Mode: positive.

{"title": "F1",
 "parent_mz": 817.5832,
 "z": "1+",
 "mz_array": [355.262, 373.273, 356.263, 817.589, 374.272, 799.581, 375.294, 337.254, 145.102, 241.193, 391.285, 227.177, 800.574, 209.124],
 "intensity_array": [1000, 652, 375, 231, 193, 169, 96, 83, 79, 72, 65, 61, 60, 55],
 "ion": ["C24H35O2+", "C24H37O3+", "", "C48H81O10+ precursor", "", "", "", "C24H33O+", "C11H13+", "", "C24H39O4+", "", "", ""]}
Composition C48H81O10+; not identified further. tR 4.5 min.
Candidates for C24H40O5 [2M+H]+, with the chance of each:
  0.30 cholic acid, CC(CCC(=O)O)C1CCC2C3C(O)CC4CC(O)CCC4(C)C3CC(O)C12C
  0.70 none of these

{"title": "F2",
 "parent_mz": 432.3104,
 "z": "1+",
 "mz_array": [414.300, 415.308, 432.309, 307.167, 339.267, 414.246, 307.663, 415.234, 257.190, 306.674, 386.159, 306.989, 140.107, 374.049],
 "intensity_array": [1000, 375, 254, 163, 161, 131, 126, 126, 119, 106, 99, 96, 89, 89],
 "ion": ["C26H40NO3+", "C26H41NO3+•", "C26H42NO4+ precursor", "", "C24H35O+", "", "", "", "C18H25O+", "", "", "", "C8H14NO+", ""]}
Composition C26H42NO4+; not identified further. tR 4.7 min.

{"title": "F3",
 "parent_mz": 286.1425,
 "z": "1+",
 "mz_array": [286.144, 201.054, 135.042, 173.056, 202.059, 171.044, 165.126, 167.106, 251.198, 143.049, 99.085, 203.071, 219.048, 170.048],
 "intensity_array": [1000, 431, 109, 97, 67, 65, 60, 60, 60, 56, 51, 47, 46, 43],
 "ion": ["C17H20NO3+ precursor", "C12H9O3+", "", "", "", "C11H7O2+", "C11H17O+", "C10H15O2+", "", "C10H7O+", "", "C12H11O3+", "", ""]}
Composition C17H20NO3+; not identified further. tR 4.8 min.

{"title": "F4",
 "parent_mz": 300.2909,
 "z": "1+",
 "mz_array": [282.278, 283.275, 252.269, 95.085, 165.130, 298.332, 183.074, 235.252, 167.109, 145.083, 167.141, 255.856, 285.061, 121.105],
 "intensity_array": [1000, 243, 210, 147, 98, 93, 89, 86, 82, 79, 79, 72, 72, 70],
 "ion": ["C18H36NO+", "", "C17H34N+", "C7H11+", "", "", "", "", "", "", "", "", "", ""]}
Composition C18H38NO2+; not identified further. tR 5.4 min.

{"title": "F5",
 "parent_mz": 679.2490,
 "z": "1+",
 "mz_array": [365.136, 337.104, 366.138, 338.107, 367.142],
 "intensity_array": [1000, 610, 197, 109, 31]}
C27H43N4O14S+ fits the precursor and fragments; [M+H]+ of C27H42N4O14S. Structure not assigned. tR 5.9 min.

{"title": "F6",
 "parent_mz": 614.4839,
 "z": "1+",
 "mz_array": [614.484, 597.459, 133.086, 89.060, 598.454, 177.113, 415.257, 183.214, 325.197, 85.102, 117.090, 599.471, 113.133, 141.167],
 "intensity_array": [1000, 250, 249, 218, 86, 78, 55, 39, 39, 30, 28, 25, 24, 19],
 "ion": ["C31H68NO10+ precursor", "C31H65O10+", "C6H13O3+", "C4H9O2+", "C30H64NO10+", "C8H17O4+", "", "", "", "C6H13+", "C6H13O2+", "", "C8H17+", ""]}
Composition C31H68NO10+; not identified further. Class: Organooxygen compounds. tR 6.8 min.

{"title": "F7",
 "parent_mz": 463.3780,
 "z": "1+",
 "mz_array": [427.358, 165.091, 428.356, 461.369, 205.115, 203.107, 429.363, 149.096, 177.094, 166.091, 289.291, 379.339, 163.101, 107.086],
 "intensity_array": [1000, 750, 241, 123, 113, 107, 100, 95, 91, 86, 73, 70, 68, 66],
 "ion": ["C29H47O2+", "C10H13O2+", "", "", "", "C13H15O2+", "", "C10H13O+", "", "", "", "", "", "C8H11+"]}
Composition C29H51O4+; not identified further. tR 7.4 min.

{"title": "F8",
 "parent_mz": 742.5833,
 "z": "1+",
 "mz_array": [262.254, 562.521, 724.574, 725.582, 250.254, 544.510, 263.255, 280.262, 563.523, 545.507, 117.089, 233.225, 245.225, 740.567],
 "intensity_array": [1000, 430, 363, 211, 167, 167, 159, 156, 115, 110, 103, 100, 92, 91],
 "ion": ["C18H32N+", "C36H68NO3+", "C42H78NO8+", "C42H79NO8+•", "", "C36H66NO2+", "", "C18H34NO+", "", "C40H65+", "", "C17H29+", "C18H29+", ""]}
Composition C42H80NO9+; not identified further. Class: Sphingolipids. tR 9.0 min.

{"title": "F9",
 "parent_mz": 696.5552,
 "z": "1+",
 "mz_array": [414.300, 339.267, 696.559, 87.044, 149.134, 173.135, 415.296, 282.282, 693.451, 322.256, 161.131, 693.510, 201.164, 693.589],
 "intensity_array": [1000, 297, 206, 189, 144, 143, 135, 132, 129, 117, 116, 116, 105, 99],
 "ion": ["C26H40NO3+", "C24H35O+", "C44H74NO5+ precursor", "C4H7O2+", "", "", "", "", "", "", "C12H17+", "", "C15H21+", ""]}
Composition C44H74NO5+; not identified further. tR 9.6 min.

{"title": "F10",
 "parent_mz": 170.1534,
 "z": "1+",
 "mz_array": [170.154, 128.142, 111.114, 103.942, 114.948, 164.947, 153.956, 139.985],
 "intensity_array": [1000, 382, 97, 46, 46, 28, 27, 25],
 "ion": ["C10H20NO+ precursor", "C8H18N+", "", "", "", "", "", ""]}
Ion C10H20NO+, likely [M+H]+ of C10H19NO; structure open. tR 11.1 min.

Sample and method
Organism or sample type: Homo sapiens
Instrument: maXis
Study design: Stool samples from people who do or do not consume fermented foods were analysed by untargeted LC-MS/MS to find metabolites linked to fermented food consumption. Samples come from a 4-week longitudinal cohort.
Material: feces
Project: Danone fermentation study
Tags: fecal, fermentation, fermented foods
Repository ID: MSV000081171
